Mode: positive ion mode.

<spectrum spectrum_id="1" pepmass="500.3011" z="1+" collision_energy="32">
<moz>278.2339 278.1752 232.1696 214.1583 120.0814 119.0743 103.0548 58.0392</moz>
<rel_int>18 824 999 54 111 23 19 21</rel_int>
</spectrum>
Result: Precursor ion composition C29H42NO6+; no structure assigned. Retention 724 s.
Peaks:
  120.0814 = C8H10N+
  214.1583 = C15H20N+
  232.1696 = C15H22NO+
  278.1752 = C16H24NO3+

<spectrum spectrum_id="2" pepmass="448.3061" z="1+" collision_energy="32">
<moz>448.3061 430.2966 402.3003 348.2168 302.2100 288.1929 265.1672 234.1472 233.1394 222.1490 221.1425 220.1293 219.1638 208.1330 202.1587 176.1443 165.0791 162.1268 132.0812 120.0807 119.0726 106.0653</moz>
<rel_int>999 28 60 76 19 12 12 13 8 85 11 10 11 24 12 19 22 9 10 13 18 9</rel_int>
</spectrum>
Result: Ion formula C26H42NO5+; adduct and structure open. Retention 725 s.
Peaks:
  106.0653 = C7H8N+
  119.0726 = C8H9N+•
  120.0807 = C8H10N+
  132.0812 = C9H10N+
  165.0791 = C9H11NO2+•
  176.1443 = C12H18N+
  202.1587 = C14H20N+
  208.1330 = C12H18NO2+
  222.1490 = C13H20NO2+
  233.1394 = C11H21O5+
  265.1672 = C15H23NO3+•
  348.2168 = C20H30NO4+
  402.3003 = C25H40NO3+
  430.2966 = C26H40NO4+
  448.3061 = C26H42NO5+ (precursor)

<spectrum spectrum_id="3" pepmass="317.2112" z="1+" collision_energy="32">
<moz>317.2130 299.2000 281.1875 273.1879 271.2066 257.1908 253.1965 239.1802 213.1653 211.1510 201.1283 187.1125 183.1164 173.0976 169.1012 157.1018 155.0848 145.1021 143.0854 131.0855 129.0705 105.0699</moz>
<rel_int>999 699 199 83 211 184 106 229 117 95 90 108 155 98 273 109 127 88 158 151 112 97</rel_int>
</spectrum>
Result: Ion formula C20H29O3+; adduct and structure open. Retention 725 s.
Peaks:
  105.0699 = C8H9+
  129.0705 = C10H9+
  131.0855 = C10H11+
  143.0854 = C11H11+
  145.1021 = C11H13+
  155.0848 = C12H11+
  157.1018 = C12H13+
  169.1012 = C13H13+
  183.1164 = C14H15+
  187.1125 = C13H15O+
  201.1283 = C14H17O+
  239.1802 = C18H23+
  257.1908 = C18H25O+
  271.2066 = C19H27O+
  299.2000 = C20H27O2+
  317.2130 = C20H29O3+ (precursor)

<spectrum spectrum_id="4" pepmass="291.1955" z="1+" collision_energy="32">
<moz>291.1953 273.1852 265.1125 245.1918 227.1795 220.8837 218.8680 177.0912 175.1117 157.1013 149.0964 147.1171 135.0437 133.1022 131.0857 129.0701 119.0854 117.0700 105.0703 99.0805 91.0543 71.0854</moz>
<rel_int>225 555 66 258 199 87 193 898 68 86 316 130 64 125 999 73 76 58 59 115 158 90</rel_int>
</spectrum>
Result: Ion formula C18H27O3+; adduct and structure open. Retention 725 s.
Peaks:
  71.0854 = C5H11+
  91.0543 = C7H7+
  99.0805 = C6H11O+
  105.0703 = C8H9+
  117.0700 = C9H9+
  119.0854 = C9H11+
  129.0701 = C10H9+
  131.0857 = C10H11+
  133.1022 = C10H13+
  135.0437 = C8H7O2+
  147.1171 = C11H15+
  149.0964 = C10H13O+
  157.1013 = C12H13+
  175.1117 = C12H15O+
  177.0912 = C11H13O2+
  227.1795 = C17H23+
  273.1852 = C18H25O2+
  291.1953 = C18H27O3+ (precursor)

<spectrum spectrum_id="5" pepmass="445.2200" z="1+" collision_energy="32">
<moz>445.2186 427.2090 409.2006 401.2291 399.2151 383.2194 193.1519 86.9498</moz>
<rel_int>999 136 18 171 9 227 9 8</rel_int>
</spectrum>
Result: Ion C23H34NaO7+, likely [M+Na]+ of C23H34O7; structure open. Retention 727 s.
Peaks:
  383.2194 = C22H32NaO4+
  401.2291 = C22H34NaO5+
  427.2090 = C23H32NaO6+
  445.2186 = C23H34NaO7+ (precursor)

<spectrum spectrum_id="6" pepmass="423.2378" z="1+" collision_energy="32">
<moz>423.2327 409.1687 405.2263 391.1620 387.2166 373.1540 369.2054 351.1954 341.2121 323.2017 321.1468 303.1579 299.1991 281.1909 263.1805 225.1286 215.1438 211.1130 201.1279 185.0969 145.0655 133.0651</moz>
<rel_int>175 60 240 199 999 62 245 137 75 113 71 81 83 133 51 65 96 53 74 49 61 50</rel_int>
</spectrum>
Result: Ion formula C23H35O7+; adduct and structure open. Retention 727 s.
Peaks:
  133.0651 = C9H9O+
  145.0655 = C10H9O+
  185.0969 = C13H13O+
  201.1279 = C14H17O+
  215.1438 = C15H19O+
  263.1805 = C20H23+
  281.1909 = C20H25O+
  323.2017 = C22H27O2+
  341.2121 = C22H29O3+
  351.1954 = C23H27O3+
  369.2054 = C23H29O4+
  387.2166 = C23H31O5+
  405.2263 = C23H33O6+

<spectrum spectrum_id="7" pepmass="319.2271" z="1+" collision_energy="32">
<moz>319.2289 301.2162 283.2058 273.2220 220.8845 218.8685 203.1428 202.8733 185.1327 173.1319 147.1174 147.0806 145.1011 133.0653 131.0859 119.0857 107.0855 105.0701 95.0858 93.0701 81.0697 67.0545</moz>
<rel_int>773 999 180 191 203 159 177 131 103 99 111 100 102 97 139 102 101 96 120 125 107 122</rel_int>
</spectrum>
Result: Ion formula C20H31O3+; adduct and structure open. Retention 727 s.
Peaks:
  67.0545 = C5H7+
  81.0697 = C6H9+
  93.0701 = C7H9+
  95.0858 = C7H11+
  105.0701 = C8H9+
  107.0855 = C8H11+
  119.0857 = C9H11+
  131.0859 = C10H11+
  133.0653 = C9H9O+
  145.1011 = C11H13+
  147.0806 = C10H11O+
  147.1174 = C11H15+
  173.1319 = C13H17+
  185.1327 = C14H17+
  203.1428 = C14H19O+
  273.2220 = C19H29O+
  283.2058 = C20H27O+
  301.2162 = C20H29O2+
  319.2289 = C20H31O3+ (precursor)

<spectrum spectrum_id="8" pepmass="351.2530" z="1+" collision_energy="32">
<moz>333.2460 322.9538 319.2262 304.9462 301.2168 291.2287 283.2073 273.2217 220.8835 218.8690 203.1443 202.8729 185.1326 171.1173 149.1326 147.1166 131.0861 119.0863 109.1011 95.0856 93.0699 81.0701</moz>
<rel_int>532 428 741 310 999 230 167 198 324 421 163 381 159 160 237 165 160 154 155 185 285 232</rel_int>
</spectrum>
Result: Ion formula C21H35O4+; adduct and structure open. Retention 728 s.
Peaks:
  81.0701 = C6H9+
  93.0699 = C7H9+
  95.0856 = C7H11+
  109.1011 = C8H13+
  119.0863 = C9H11+
  131.0861 = C10H11+
  147.1166 = C11H15+
  149.1326 = C11H17+
  171.1173 = C13H15+
  185.1326 = C14H17+
  273.2217 = C19H29O+
  301.2168 = C20H29O2+
  319.2262 = C20H31O3+

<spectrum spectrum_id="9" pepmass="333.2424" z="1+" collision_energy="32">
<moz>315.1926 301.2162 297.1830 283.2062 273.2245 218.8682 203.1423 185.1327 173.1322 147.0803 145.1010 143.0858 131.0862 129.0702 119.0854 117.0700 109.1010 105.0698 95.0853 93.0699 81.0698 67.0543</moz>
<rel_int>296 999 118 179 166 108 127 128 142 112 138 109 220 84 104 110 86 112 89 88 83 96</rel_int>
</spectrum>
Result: Level 3: related to the [M+H-H2O]+ ion of Prostaglandin A1, CCCCCC(O)C=CC1C=CC(=O)C1CCCCCCC(=O)O, with +CH2 (+14.0157 Da). That gives C21H33O3+. The scaffold is a hypothesis. May be an in-source fragment of scan 8. Retention 728 s.
Peaks:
  67.0543 = C5H7+
  81.0698 = C6H9+
  93.0699 = C7H9+
  95.0853 = C7H11+
  105.0698 = C8H9+
  109.1010 = C8H13+
  117.0700 = C9H9+
  119.0854 = C9H11+
  129.0702 = C10H9+
  131.0862 = C10H11+
  143.0858 = C11H11+
  145.1010 = C11H13+
  147.0803 = C10H11O+
  173.1322 = C13H17+
  185.1327 = C14H17+
  203.1423 = C14H19O+
  283.2062 = C20H27O+
  301.2162 = C20H29O2+

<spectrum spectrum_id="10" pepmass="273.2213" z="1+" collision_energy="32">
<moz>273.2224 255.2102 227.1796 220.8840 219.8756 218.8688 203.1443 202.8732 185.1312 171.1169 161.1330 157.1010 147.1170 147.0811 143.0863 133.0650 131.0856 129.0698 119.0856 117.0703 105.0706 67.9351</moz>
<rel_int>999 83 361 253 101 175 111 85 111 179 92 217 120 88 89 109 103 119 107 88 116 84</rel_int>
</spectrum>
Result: Ion formula C19H29O+; adduct and structure open. Retention 729 s.
Peaks:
  105.0706 = C8H9+
  117.0703 = C9H9+
  119.0856 = C9H11+
  129.0698 = C10H9+
  131.0856 = C10H11+
  133.0650 = C9H9O+
  143.0863 = C11H11+
  147.0811 = C10H11O+
  147.1170 = C11H15+
  157.1010 = C12H13+
  161.1330 = C12H17+
  171.1169 = C13H15+
  203.1443 = C14H19O+
  227.1796 = C17H23+
  255.2102 = C19H27+
  273.2224 = C19H29O+ (precursor)

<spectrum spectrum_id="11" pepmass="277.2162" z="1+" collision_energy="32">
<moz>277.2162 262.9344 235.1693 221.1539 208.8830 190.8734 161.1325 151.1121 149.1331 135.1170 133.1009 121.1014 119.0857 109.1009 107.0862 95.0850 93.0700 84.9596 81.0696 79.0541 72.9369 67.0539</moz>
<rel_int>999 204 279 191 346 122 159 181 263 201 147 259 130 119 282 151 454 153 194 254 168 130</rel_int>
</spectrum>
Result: Ion formula C18H29O2+; adduct and structure open. Retention 729 s.
Peaks:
  67.0539 = C5H7+
  79.0541 = C6H7+
  81.0696 = C6H9+
  93.0700 = C7H9+
  95.0850 = C7H11+
  107.0862 = C8H11+
  109.1009 = C8H13+
  119.0857 = C9H11+
  121.1014 = C9H13+
  133.1009 = C10H13+
  135.1170 = C10H15+
  149.1331 = C11H17+
  151.1121 = C10H15O+
  161.1325 = C12H17+
  221.1539 = C14H21O2+
  235.1693 = C15H23O2+
  277.2162 = C18H29O2+ (precursor)

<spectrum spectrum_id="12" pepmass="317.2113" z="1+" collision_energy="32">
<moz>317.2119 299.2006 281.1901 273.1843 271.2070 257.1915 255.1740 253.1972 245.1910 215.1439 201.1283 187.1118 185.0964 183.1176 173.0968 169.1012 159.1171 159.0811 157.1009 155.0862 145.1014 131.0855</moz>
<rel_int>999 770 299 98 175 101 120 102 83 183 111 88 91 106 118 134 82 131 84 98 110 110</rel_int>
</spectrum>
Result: Ion formula C20H29O3+; adduct and structure open. May be an in-source fragment. Retention 730 s.
Peaks:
  131.0855 = C10H11+
  145.1014 = C11H13+
  155.0862 = C12H11+
  157.1009 = C12H13+
  159.0811 = C11H11O+
  159.1171 = C12H15+
  169.1012 = C13H13+
  173.0968 = C12H13O+
  183.1176 = C14H15+
  185.0964 = C13H13O+
  187.1118 = C13H15O+
  201.1283 = C14H17O+
  215.1439 = C15H19O+
  245.1910 = C17H25O+
  255.1740 = C18H23O+
  273.1843 = C18H25O2+
  281.1901 = C20H25O+
  299.2006 = C20H27O2+
  317.2119 = C20H29O3+ (precursor)

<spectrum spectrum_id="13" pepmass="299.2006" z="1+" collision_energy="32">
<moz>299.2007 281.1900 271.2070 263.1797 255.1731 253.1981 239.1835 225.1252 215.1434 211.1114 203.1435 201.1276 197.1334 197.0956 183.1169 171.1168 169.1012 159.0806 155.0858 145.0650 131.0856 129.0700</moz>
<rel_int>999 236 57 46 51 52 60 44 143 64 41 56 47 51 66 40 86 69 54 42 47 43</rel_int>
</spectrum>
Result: Ion formula C20H27O2+; adduct and structure open. May be an in-source fragment. Retention 730 s.
Peaks:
  129.0700 = C10H9+
  131.0856 = C10H11+
  145.0650 = C10H9O+
  155.0858 = C12H11+
  159.0806 = C11H11O+
  169.1012 = C13H13+
  171.1168 = C13H15+
  183.1169 = C14H15+
  197.0956 = C14H13O+
  197.1334 = C15H17+
  201.1276 = C14H17O+
  203.1435 = C14H19O+
  211.1114 = C15H15O+
  215.1434 = C15H19O+
  263.1797 = C20H23+
  281.1900 = C20H25O+
  299.2007 = C20H27O2+ (precursor)

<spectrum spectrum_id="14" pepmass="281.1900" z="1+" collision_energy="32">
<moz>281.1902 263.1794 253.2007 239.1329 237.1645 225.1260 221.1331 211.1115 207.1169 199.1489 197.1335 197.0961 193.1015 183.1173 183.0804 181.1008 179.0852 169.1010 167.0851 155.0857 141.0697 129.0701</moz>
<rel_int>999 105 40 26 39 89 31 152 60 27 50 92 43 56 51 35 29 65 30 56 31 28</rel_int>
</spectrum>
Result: Ion formula C20H25O+; adduct and structure open. Retention 732 s.
Peaks:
  129.0701 = C10H9+
  141.0697 = C11H9+
  155.0857 = C12H11+
  167.0851 = C13H11+
  169.1010 = C13H13+
  179.0852 = C14H11+
  181.1008 = C14H13+
  183.0804 = C13H11O+
  183.1173 = C14H15+
  193.1015 = C15H13+
  197.0961 = C14H13O+
  197.1335 = C15H17+
  199.1489 = C15H19+
  207.1169 = C16H15+
  211.1115 = C15H15O+
  221.1331 = C17H17+
  237.1645 = C18H21+
  263.1794 = C20H23+
  281.1902 = C20H25O+ (precursor)

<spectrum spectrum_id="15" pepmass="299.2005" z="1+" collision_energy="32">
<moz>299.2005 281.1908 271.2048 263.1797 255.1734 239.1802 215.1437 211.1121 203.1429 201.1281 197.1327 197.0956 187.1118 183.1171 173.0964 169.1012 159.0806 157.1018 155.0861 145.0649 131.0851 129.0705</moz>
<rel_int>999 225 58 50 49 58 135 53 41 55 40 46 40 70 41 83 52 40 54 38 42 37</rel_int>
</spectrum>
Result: Ion formula C20H27O2+; adduct and structure open. Retention 734 s.
Peaks:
  129.0705 = C10H9+
  131.0851 = C10H11+
  145.0649 = C10H9O+
  155.0861 = C12H11+
  157.1018 = C12H13+
  159.0806 = C11H11O+
  169.1012 = C13H13+
  173.0964 = C12H13O+
  183.1171 = C14H15+
  187.1118 = C13H15O+
  197.0956 = C14H13O+
  197.1327 = C15H17+
  201.1281 = C14H17O+
  203.1429 = C14H19O+
  211.1121 = C15H15O+
  215.1437 = C15H19O+
  239.1802 = C18H23+
  263.1797 = C20H23+
  281.1908 = C20H25O+
  299.2005 = C20H27O2+ (precursor)

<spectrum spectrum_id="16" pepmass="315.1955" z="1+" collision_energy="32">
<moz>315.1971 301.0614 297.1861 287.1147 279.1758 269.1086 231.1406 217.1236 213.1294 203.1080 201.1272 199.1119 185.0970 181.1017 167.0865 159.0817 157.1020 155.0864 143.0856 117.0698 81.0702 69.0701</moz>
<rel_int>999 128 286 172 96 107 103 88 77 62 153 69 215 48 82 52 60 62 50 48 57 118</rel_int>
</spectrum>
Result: Ion formula C20H27O3+; adduct and structure open. Retention 736 s.
Possible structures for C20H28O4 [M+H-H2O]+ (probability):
  0.15 PGB3 (LMFA03010141), CCC=CCC(O)C=CC1=C(CC=CCCCC(=O)O)C(=O)CC1
  0.85 other
Peaks:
  69.0701 = C5H9+
  81.0702 = C6H9+
  117.0698 = C9H9+
  143.0856 = C11H11+
  155.0864 = C12H11+
  157.1020 = C12H13+
  167.0865 = C13H11+
  181.1017 = C14H13+
  185.0970 = C13H13O+
  199.1119 = C14H15O+
  201.1272 = C14H17O+
  297.1861 = C20H25O2+
  315.1971 = C20H27O3+ (precursor)

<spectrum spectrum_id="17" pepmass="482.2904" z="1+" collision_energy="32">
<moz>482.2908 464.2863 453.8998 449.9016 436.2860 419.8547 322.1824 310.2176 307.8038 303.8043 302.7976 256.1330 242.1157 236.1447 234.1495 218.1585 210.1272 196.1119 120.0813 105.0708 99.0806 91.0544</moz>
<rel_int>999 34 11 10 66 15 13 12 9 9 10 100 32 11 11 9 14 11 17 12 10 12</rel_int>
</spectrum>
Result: Ion formula C29H40NO5+; adduct and structure open. Retention 739 s.
Peaks:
  91.0544 = C7H7+
  99.0806 = C6H11O+
  105.0708 = C8H9+
  120.0813 = C8H10N+
  196.1119 = C14H14N+
  210.1272 = C15H16N+
  234.1495 = C14H20NO2+
  242.1157 = C12H18O5+•
  256.1330 = C16H18NO2+
  310.2176 = C21H28NO+
  436.2860 = C28H38NO3+
  482.2908 = C29H40NO5+ (precursor)

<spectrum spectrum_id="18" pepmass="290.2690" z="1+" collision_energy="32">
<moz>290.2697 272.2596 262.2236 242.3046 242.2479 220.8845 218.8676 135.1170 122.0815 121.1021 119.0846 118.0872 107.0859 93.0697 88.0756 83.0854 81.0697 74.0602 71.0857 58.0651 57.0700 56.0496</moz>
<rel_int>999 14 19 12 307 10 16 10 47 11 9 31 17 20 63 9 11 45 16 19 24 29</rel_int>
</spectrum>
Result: Ion formula C16H36NO3+; adduct and structure open. Retention 743 s.
Peaks:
  56.0496 = C3H6N+
  57.0700 = C4H9+
  58.0651 = C3H8N+
  71.0857 = C5H11+
  74.0602 = C3H8NO+
  88.0756 = C4H10NO+
  93.0697 = C7H9+
  107.0859 = C8H11+
  118.0872 = C5H12NO2+
  122.0815 = C4H12NO3+
  242.2479 = C15H32NO+
  272.2596 = C16H34NO2+
  290.2697 = C16H36NO3+ (precursor)

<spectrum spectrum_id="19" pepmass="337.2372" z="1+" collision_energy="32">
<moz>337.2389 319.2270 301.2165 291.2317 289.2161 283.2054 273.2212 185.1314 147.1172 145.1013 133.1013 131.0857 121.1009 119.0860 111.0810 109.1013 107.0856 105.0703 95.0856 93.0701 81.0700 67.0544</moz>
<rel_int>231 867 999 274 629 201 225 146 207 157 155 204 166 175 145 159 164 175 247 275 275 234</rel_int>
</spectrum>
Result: Ion formula C20H33O4+; adduct and structure open. Retention 743 s.
Peaks:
  67.0544 = C5H7+
  81.0700 = C6H9+
  93.0701 = C7H9+
  95.0856 = C7H11+
  105.0703 = C8H9+
  107.0856 = C8H11+
  109.1013 = C8H13+
  111.0810 = C7H11O+
  119.0860 = C9H11+
  121.1009 = C9H13+
  131.0857 = C10H11+
  133.1013 = C10H13+
  145.1013 = C11H13+
  147.1172 = C11H15+
  273.2212 = C19H29O+
  283.2054 = C20H27O+
  289.2161 = C19H29O2+
  291.2317 = C19H31O2+
  301.2165 = C20H29O2+
  319.2270 = C20H31O3+
  337.2389 = C20H33O4+ (precursor)

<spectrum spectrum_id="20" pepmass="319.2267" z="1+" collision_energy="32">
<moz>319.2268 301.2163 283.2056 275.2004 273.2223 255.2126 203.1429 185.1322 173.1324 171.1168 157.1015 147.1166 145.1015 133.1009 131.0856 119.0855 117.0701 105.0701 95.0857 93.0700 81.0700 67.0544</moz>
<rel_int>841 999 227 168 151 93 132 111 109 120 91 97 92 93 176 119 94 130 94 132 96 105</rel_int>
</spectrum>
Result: Ion formula C20H31O3+; adduct and structure open. Retention 743 s.
Peaks:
  67.0544 = C5H7+
  81.0700 = C6H9+
  93.0700 = C7H9+
  95.0857 = C7H11+
  105.0701 = C8H9+
  117.0701 = C9H9+
  119.0855 = C9H11+
  131.0856 = C10H11+
  133.1009 = C10H13+
  145.1015 = C11H13+
  147.1166 = C11H15+
  157.1015 = C12H13+
  171.1168 = C13H15+
  173.1324 = C13H17+
  185.1322 = C14H17+
  203.1429 = C14H19O+
  273.2223 = C19H29O+
  275.2004 = C18H27O2+
  283.2056 = C20H27O+
  301.2163 = C20H29O2+
  319.2268 = C20H31O3+ (precursor)

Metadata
Sample origin: Homo sapiens
MS platform: Thermo Q Exactive HF-X Orbitrap
Clinical group: low semen quality
Material: seminal plasma
Birth outcome: Not-live birth
Sample: seminal quality: LSQ; chromatography: Reversed phase; Acquity UPLC HSS T3 C18 (100 x 2.1mm, 1.8um)
Title: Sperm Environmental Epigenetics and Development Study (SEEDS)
